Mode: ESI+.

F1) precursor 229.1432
57.0340 (11) C3H5O+
67.0546 (62) C5H7+
81.0701 (11) C6H9+
83.0858 (8) C6H11+
91.0543 (7) C7H7+
95.0854 (9) C7H11+
105.0338 (4) C7H5O+
107.0857 (5) C8H11+
109.1012 (100) C8H13+
111.0806 (5) C7H11O+
119.0858 (9) C9H11+
131.0855 (6) C10H11+ (C2H10O4 lost)
145.1012 (7) C11H13+ (CH8O4 lost)
147.0807 (6) C10H11O+ (C2H10O3 lost)
155.1067 (10) C9H15O2+ (C3H6O2 lost)
159.0807 (5) C11H11O+ (CH10O3 lost)
159.1167 (8)
171.1170 (5)
173.1174 (29) C9H17O3+ (C3H4O lost)
173.1327 (5)
183.0859 (9)
229.1433 (31) precursor
Result: Likely formula C12H20O4 ([M+H]+, ion C12H21O4+). It comes off at 326 s.

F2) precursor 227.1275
55.0548 (17) C4H7+
67.0546 (18) C5H7+
83.0857 (14) C6H11+
91.0542 (62) C7H7+
97.1012 (54) C7H13+
103.0543 (15) C8H7+
107.0855 (17) C8H11+
117.0698 (94) C9H9+
121.0648 (47) C8H9O+
123.0441 (15) C7H7O2+
125.0961 (62) C8H13O+
129.0699 (21) C10H9+ (C2H10O4 lost)
131.0856 (17) C10H11+ (C2H8O4 lost)
135.0442 (17)
143.0854 (29) C11H11+ (CH8O4 lost)
149.0598 (85) C9H9O2+ (C3H10O2 lost)
167.0854 (32)
185.0960 (20)
189.1123 (28) C9H17O4+ (C3H2 lost)
195.0806 (16)
212.0834 (18)
227.1280 (100) precursor
Result: The ion is C12H19O4+. It comes off at 329 s.

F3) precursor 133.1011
74.9378 (4)
89.0021 (33)
90.0008 (4)
91.0543 (28) C7H7+ (C3H6 lost)
93.0699 (4)
98.0073 (21)
99.0061 (5)
105.0699 (100) C8H9+ (C2H4 lost)
106.0732 (4)
117.9596 (8)
131.0855 (4)
133.1012 (78) precursor
Result: The ion is C10H13+. It comes off at 330 s.

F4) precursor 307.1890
67.0546 (12) C5H7+
71.0858 (56) C5H11+
79.0544 (17) C6H7+
81.0700 (18) C6H9+
91.0543 (12) C7H7+
93.0698 (24) C7H9+
95.0855 (23) C7H11+
99.0805 (59) C6H11O+
105.0700 (15) C8H9+
107.0491 (20) C7H7O+
107.0855 (20) C8H11+
109.1014 (14) C8H13+
119.0856 (12) C9H11+
121.0647 (26) C8H9O+
163.1116 (12) C11H15O+
167.1071 (32) C10H15O2+
173.0962 (14) C12H13O+
191.1065 (14) C12H15O2+
261.1844 (13) C17H25O2+ (CH2O2 lost)
271.1687 (25) C18H23O2+ (2 H2O lost)
289.1795 (55) C18H25O3+ (H2O lost)
307.1891 (100) precursor
Result: The ion is C18H27O4+. It comes off at 339 s.

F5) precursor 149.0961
67.0545 (4) C5H7+ (C5H6O lost)
69.0702 (1) C5H9+ (C5H4O lost)
79.0544 (6) C6H7+ (C4H6O lost)
81.0700 (11) C6H9+ (C4H4O lost)
89.9398 (2)
91.0543 (5) C7H7+ (C3H6O lost)
93.0700 (21) C7H9+ (C3H4O lost)
105.0700 (6) C8H9+ (C2H4O lost)
107.0491 (6) C7H7O+ (C3H6 lost)
107.0856 (17) C8H11+ (C2H2O lost)
107.9504 (3)
108.0441 (1)
121.0286 (1)
121.0647 (11) C8H9O+ (C2H4 lost)
121.1012 (11) C9H13+ (CO lost)
125.9609 (4)
126.0549 (1)
130.9663 (3)
131.0853 (5) C10H11+ (H2O lost)
133.0648 (20) C9H9O+ (CH4 lost)
147.0804 (3)
149.0962 (100) precursor
Result: The ion is C10H13O+. Possibly formed in the source. It comes off at 340 s.

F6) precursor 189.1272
55.0548 (8) C4H7+
83.0858 (13) C6H11+
91.0543 (8) C7H7+ (C6H10O lost)
93.0694 (5) C7H9+ (C6H8O lost)
95.0855 (6) C7H11+ (C6H6O lost)
97.1012 (22) C7H13+ (C6H4O lost)
105.0700 (18) C8H9+ (C5H8O lost)
107.0855 (15) C8H11+ (C5H6O lost)
119.0857 (22) C9H11+ (C4H6O lost)
125.0960 (25) C8H13O+ (C5H4 lost)
129.0697 (7) C10H9+ (C3H8O lost)
133.1014 (20) C10H13+ (C3H4O lost)
143.0852 (13) C11H11+ (C2H6O lost)
145.1009 (6) C11H13+ (C2H4O lost)
147.0804 (43) C10H11O+ (C3H6 lost)
147.1172 (8) C11H15+ (C2H2O lost)
157.0649 (5)
161.0964 (8) C11H13O+ (C2H4 lost)
161.1325 (5) C12H17+ (CO lost)
166.9875 (6)
171.1169 (6) C13H15+ (H2O lost)
189.1275 (100) precursor
Result: The ion is C13H17O+. It comes off at 341 s.

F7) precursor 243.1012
81.0703 (4) C6H9+
91.0543 (8) C7H7+
95.0861 (4) C7H11+
105.0335 (100) C7H5O+
106.0371 (4)
123.0810 (3)
133.1015 (4)
147.1169 (7)
159.1172 (4) C12H15+ (C3O3 lost)
161.1330 (4)
197.1328 (3)
243.1015 (13) precursor
Result: Likely formula C15H14O3 ([M+H]+, ion C15H15O3+). It comes off at 342 s.

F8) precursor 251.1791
67.0546 (2)
69.0701 (4) C5H9+
81.0701 (6) C6H9+
93.0699 (2)
95.0855 (7) C7H11+
107.0855 (3) C8H11+
129.0701 (3) C10H9+
131.0855 (4) C10H11+
157.1014 (16) C12H13+ (C7H10 lost)
167.0859 (4) C13H11+ (C6H12 lost)
169.1012 (6) C13H13+ (C6H10 lost)
171.1172 (6) C13H15+ (C6H8 lost)
180.0935 (2)
181.1013 (14) C14H13+ (C5H10 lost)
183.1169 (3) C14H15+ (C5H8 lost)
195.1168 (71) C15H15+ (C4H8 lost)
196.1205 (5)
208.1243 (3)
209.1326 (44) C16H17+ (C3H6 lost)
210.1358 (3)
223.1480 (4) C17H19+ (C2H4 lost)
251.1796 (100) precursor
Result: The ion is C19H23+. It comes off at 345 s.

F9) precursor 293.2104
67.0546 (19) C5H7+
71.0858 (17) C5H11+
81.0700 (18) C6H9+
91.0542 (11) C7H7+
93.0699 (18) C7H9+
95.0491 (57) C6H7O+
95.0855 (40) C7H11+
99.0804 (16) C6H11O+
107.0856 (12) C8H11+
109.1012 (15) C8H13+
119.0856 (18) C9H11+
123.0804 (12) C8H11O+
133.1011 (14) C10H13+
137.0961 (15) C9H13O+
149.0963 (16) C10H13O+
151.1118 (83) C10H15O+
155.1067 (32) C9H15O2+
163.1119 (18) C11H15O+
177.1273 (15) C12H17O+
223.1330 (18) C13H19O3+ (C5H10 lost)
275.2001 (28) C18H27O2+ (H2O lost)
293.2107 (100) precursor
Result: The ion is C18H29O3+. It comes off at 346 s.

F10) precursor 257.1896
91.0541 (6) C7H7+
95.0856 (8) C7H11+
109.1014 (5) C8H13+
113.0960 (9) C7H13O+
129.0696 (6) C10H9+
131.0854 (8) C10H11+
133.1015 (6) C10H13+
143.0854 (12) C11H11+
145.1018 (5) C11H13+
155.0852 (8) C12H11+
157.1016 (7) C12H13+
159.1170 (7) C12H15+ (C6H10O lost)
169.1018 (8) C13H13+ (C5H12O lost)
171.1168 (100) C13H15+ (C5H10O lost)
172.1200 (7)
173.1323 (7) C13H17+ (C5H8O lost)
183.1170 (16) C14H15+ (C4H10O lost)
185.1319 (6) C14H17+ (C4H8O lost)
197.1321 (7) C15H17+ (C3H8O lost)
211.1481 (6) C16H19+ (C2H6O lost)
239.1796 (10) C18H23+ (H2O lost)
257.1899 (93) precursor
Result: The ion is C18H25O+. It comes off at 349 s.

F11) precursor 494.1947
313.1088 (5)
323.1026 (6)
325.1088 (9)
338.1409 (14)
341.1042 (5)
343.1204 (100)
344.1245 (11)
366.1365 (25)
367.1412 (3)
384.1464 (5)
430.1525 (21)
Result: Unassigned. It comes off at 365 s.

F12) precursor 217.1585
79.0544 (4) C6H7+
81.0701 (3) C6H9+
91.0539 (3) C7H7+
95.0857 (10) C7H11+
105.0699 (10) C8H9+
109.1012 (8) C8H13+
119.0857 (4) C9H11+ (C6H10O lost)
133.1012 (10) C10H13+ (C5H8O lost)
135.0803 (3) C9H11O+ (C6H10 lost)
135.1168 (3) C10H15+ (C5H6O lost)
135.9259 (3)
147.0807 (8) C10H11O+ (C5H10 lost)
147.1171 (9) C11H15+ (C4H6O lost)
153.9364 (4)
157.1015 (5) C12H13+ (C3H8O lost)
171.1172 (9) C13H15+ (C2H6O lost)
173.1331 (4) C13H17+ (C2H4O lost)
175.1105 (3)
175.1477 (3) C13H19+ (C2H2O lost)
176.9714 (4)
199.1484 (3) C15H19+ (H2O lost)
217.1590 (100) precursor
Result: The ion is C15H21O+. It comes off at 369 s.

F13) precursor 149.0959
67.0546 (2) C5H7+ (C5H6O lost)
69.0702 (3) C5H9+ (C5H4O lost)
79.0544 (9) C6H7+ (C4H6O lost)
81.0700 (12) C6H9+ (C4H4O lost)
91.0543 (7) C7H7+ (C3H6O lost)
93.0699 (30) C7H9+ (C3H4O lost)
105.0335 (5) C7H5O+ (C3H8 lost)
105.0700 (11) C8H9+ (C2H4O lost)
106.0733 (3)
107.0491 (8) C7H7O+ (C3H6 lost)
107.0855 (22) C8H11+ (C2H2O lost)
119.0859 (2) C9H11+ (CH2O lost)
120.0892 (3)
121.0286 (3)
121.0645 (15) C8H9O+ (C2H4 lost)
121.1012 (27) C9H13+ (CO lost)
125.9607 (5)
126.0550 (2)
130.9667 (3)
131.0856 (8) C10H11+ (H2O lost)
133.0646 (9) C9H9O+ (CH4 lost)
149.0962 (100) precursor
Result: The ion is C10H13O+. It comes off at 371 s.

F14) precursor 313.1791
95.0855 (6) C7H11+
159.0806 (6) C11H11O+
161.0962 (6) C11H13O+
173.0961 (7) C12H13O+
175.1117 (8) C12H15O+
183.1168 (7) C14H15+
185.0960 (23) C13H13O+
197.1324 (7) C15H17+
203.1065 (10) C13H15O2+
211.1117 (15) C15H15O+
213.1274 (11) C15H17O+
225.1277 (9) C16H17O+ (C4H8O2 lost)
239.1430 (13) C17H19O+ (C3H6O2 lost)
239.1794 (21) C18H23+ (C2H2O3 lost)
243.1743 (7) C17H23O+ (C3H2O2 lost)
249.1635 (7) C19H21+ (CH2O2 + H2O lost)
257.1895 (9) C18H25O+ (C2O2 lost)
267.1741 (100) C19H23O+ (CH2O2 lost)
268.1773 (10)
285.1846 (75) C19H25O2+ (CO lost)
286.1877 (8)
313.1790 (29) precursor
Result: The ion is C20H25O3+. It comes off at 372 s.

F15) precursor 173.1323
67.0545 (3)
109.1014 (5) C8H13+ (C5H4 lost)
117.0703 (11) C9H9+ (C4H8 lost)
118.9674 (5)
130.9664 (7)
131.0856 (78) C10H11+ (C3H6 lost)
132.0891 (4)
145.1009 (13) C11H13+ (C2H4 lost)
148.9771 (17)
149.9596 (5)
149.9789 (10)
173.1326 (100) precursor
Result: The ion is C13H17+. It comes off at 376 s.

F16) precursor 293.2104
67.0546 (19) C5H7+
71.0858 (48) C5H11+
79.0545 (17) C6H7+
81.0701 (26) C6H9+
93.0699 (28) C7H9+
95.0492 (44) C6H7O+
95.0854 (24) C7H11+
97.0648 (17) C6H9O+
99.0804 (48) C6H11O+
107.0855 (17) C8H11+
109.1012 (15) C8H13+
119.0856 (20) C9H11+
135.0805 (26) C9H11O+
149.0963 (26) C10H13O+
151.1118 (64) C10H15O+
159.1174 (15) C12H15+
163.1120 (21) C11H15O+
177.1270 (17) C12H17O+
223.1331 (15) C13H19O3+ (C5H10 lost)
247.2056 (19) C17H27O+ (CH2O2 lost)
275.2000 (42) C18H27O2+ (H2O lost)
293.2106 (100) precursor
Result: The ion is C18H29O3+. It comes off at 377 s.

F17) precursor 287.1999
81.0700 (9) C6H9+
85.0648 (18) C5H9O+
93.0700 (6) C7H9+
95.0854 (13) C7H11+
107.0852 (7) C8H11+
109.1012 (8) C8H13+
131.0854 (8) C10H11+
133.1012 (17) C10H13+
145.1010 (8) C11H13+
147.1169 (7) C11H15+
149.0960 (20) C10H13O+
157.1014 (7) C12H13+
159.1170 (9) C12H15+
185.1323 (12) C14H17+
199.1479 (7) C15H19+ (C4H8O2 lost)
209.1323 (6) C16H17+ (C3H10O2 lost)
213.1272 (11) C15H17O+ (C4H10O lost)
227.1429 (8) C16H19O+ (C3H8O lost)
241.1948 (26) C18H25+ (CH2O2 lost)
259.2050 (36) C18H27O+ (CO lost)
269.1898 (32) C19H25O+ (H2O lost)
287.2003 (100) precursor
Result: The ion is C19H27O2+. It comes off at 377 s.

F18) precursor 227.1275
55.0548 (12) C4H7+
67.0546 (12) C5H7+
79.0547 (6) C6H7+
81.0701 (11) C6H9+
83.0857 (12) C6H11+
90.9767 (16)
91.0544 (17) C7H7+
97.1012 (49) C7H13+
107.0855 (17) C8H11+
109.1011 (6) C8H13+
117.0699 (26) C9H9+
125.0962 (49) C8H13O+
135.0804 (11) C9H11O+ (C3H8O3 lost)
143.0857 (16) C11H11+ (CH8O4 lost)
145.1012 (11) C11H13+ (CH6O4 lost)
149.0598 (13) C9H9O2+ (C3H10O2 lost)
157.1008 (10)
171.0802 (13)
171.1167 (18)
185.1324 (12)
189.1120 (26) C9H17O4+ (C3H2 lost)
227.1279 (100) precursor
Result: The ion is C12H19O4+. It comes off at 377 s.

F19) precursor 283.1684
167.0856 (4) C13H11+
173.0962 (5) C12H13O+
181.1005 (8) C14H13+
189.0915 (5) C12H13O2+ (C7H10 lost)
193.1008 (4) C15H13+ (C4H10O2 lost)
195.1169 (26) C15H15+ (C4H8O2 lost)
199.1115 (4) C14H15O+ (C5H8O lost)
205.1013 (5) C16H13+ (C3H10O2 lost)
208.0883 (9)
213.1278 (5) C15H17O+ (C4H6O lost)
222.1040 (21) C16H14O+•
223.1117 (98) C16H15O+ (C3H8O lost)
224.1152 (9)
237.1271 (5) C17H17O+ (C2H6O lost)
237.1635 (6) C18H21+ (CH2O2 lost)
240.1511 (6)
241.1222 (13) C16H17O2+ (C3H6 lost)
241.1591 (13) C17H21O+ (C2H2O lost)
250.1349 (6)
265.1585 (100) C19H21O+ (H2O lost)
266.1617 (12)
283.1691 (66) precursor
Result: The ion is C19H23O2+. It comes off at 380 s.

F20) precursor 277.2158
67.0546 (15) C5H7+
69.0701 (12) C5H9+
79.0544 (17) C6H7+
81.0700 (30) C6H9+
91.0540 (12) C7H7+
93.0699 (35) C7H9+
95.0856 (26) C7H11+
105.0700 (20) C8H9+
107.0856 (37) C8H11+
109.1012 (15) C8H13+
119.0855 (20) C9H11+
121.1011 (32) C9H13+
123.0804 (15) C8H11O+
133.1010 (25) C10H13+
135.1168 (38) C10H15+
147.1171 (15) C11H15+
149.1328 (18) C11H17+
161.1324 (14) C12H17+
217.1951 (14) C16H25+ (C2H4O2 lost)
231.1752 (13) C16H23O+ (C2H6O lost)
259.2054 (18) C18H27O+ (H2O lost)
277.2158 (100) precursor
Result: The ion is C18H29O2+. It comes off at 384 s.

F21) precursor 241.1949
57.0703 (6) C4H9+
69.0702 (10) C5H9+
71.0858 (7) C5H11+
81.0703 (5) C6H9+
91.0549 (4) C7H7+
95.0851 (6) C7H11+
107.0854 (7) C8H11+
117.0701 (6) C9H9+
129.0701 (5) C10H9+
131.0862 (6) C10H11+
143.0856 (23) C11H11+ (C7H14 lost)
145.1015 (5) C11H13+ (C7H12 lost)
157.1009 (10) C12H13+ (C6H12 lost)
159.1169 (18) C12H15+ (C6H10 lost)
171.1168 (22) C13H15+ (C5H10 lost)
185.0957 (7)
185.1319 (38) C14H17+ (C4H8 lost)
199.1121 (11)
199.1481 (21) C15H19+ (C3H6 lost)
222.1731 (5)
239.0351 (4)
241.1949 (100) precursor
Result: The ion is C18H25+. It comes off at 385 s.

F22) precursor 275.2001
67.0546 (18) C5H7+
69.0702 (24) C5H9+
79.0544 (17) C6H7+
81.0336 (30) C5H5O+
81.0701 (20) C6H9+
83.0494 (11) C5H7O+
93.0698 (15) C7H9+
95.0492 (29) C6H7O+
95.0857 (18) C7H11+
105.0700 (37) C8H9+
107.0856 (15) C8H11+
109.0649 (13) C7H9O+
119.0858 (12) C9H11+
123.0804 (98) C8H11O+
131.0852 (13) C10H11+
133.1011 (14) C10H13+
147.0803 (17) C10H11O+
151.0754 (37) C9H11O2+
151.1118 (49) C10H15O+
173.1323 (11) C13H17+
257.1905 (19) C18H25O+ (H2O lost)
275.2004 (100) precursor
Result: The ion is C18H27O2+. It comes off at 385 s.

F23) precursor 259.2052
71.0857 (10) C5H11+
81.0701 (12) C6H9+
91.0542 (12) C7H7+
105.0699 (39) C8H9+
117.0698 (22) C9H9+
119.0856 (13) C9H11+
129.0694 (11) C10H9+
131.0853 (21) C10H11+
133.1015 (21) C10H13+
143.0856 (11) C11H11+
145.1012 (23) C11H13+
147.1169 (30) C11H15+
157.1015 (13) C12H13+
159.1172 (12) C12H15+
161.1326 (32) C12H17+ (C6H10O lost)
171.1166 (11) C13H15+ (C5H12O lost)
173.1326 (41) C13H17+ (C5H10O lost)
185.1322 (23) C14H17+ (C4H10O lost)
189.1278 (25) C13H17O+ (C5H10 lost)
225.8861 (10)
241.1954 (33) C18H25+ (H2O lost)
259.2058 (100) precursor
Result: The ion is C18H27O+. It comes off at 392 s.

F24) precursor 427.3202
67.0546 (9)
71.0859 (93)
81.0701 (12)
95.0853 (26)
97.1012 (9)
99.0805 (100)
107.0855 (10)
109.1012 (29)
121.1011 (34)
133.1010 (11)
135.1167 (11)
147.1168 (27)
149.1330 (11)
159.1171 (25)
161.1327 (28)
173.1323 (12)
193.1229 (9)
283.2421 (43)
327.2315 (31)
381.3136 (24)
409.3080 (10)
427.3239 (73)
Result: Unassigned. It comes off at 394 s.

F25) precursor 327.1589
67.0545 (4) C5H7+
81.0701 (4) C6H9+
95.0854 (6) C7H11+
141.0703 (5) C11H9+
169.1009 (14) C13H13+
183.1167 (66) C14H15+
211.1115 (69) C15H15O+
213.1270 (5) C15H17O+
225.1281 (52) C16H17O+
225.1633 (71) C17H21+
235.1482 (10) C18H19+ (C2H4O4 lost)
239.1432 (5) C17H19O+ (C3H4O3 lost)
253.1584 (100) C18H21O+ (C2H2O3 lost)
254.1622 (5)
255.1743 (6) C18H23O+ (C2O3 lost)
263.8912 (4)
267.1743 (88)
268.1779 (5)
271.1690 (83) C18H23O2+ (C2O2 lost)
272.1732 (5)
295.1691 (11)
327.1584 (28) precursor
Result: The ion is C20H23O4+. It comes off at 399 s.

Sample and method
Acquired on: Q Exactive
Preparation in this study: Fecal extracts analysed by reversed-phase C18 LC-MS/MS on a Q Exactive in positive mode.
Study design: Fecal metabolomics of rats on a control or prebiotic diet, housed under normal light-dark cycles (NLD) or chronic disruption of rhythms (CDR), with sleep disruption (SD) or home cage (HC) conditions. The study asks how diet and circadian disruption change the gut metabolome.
Sample metadata: run type: medium control
Dataset: ONR Primary - Rat - fecal
Tags: ONR, Stool, metabolomics, sleep, GNPS
Accession: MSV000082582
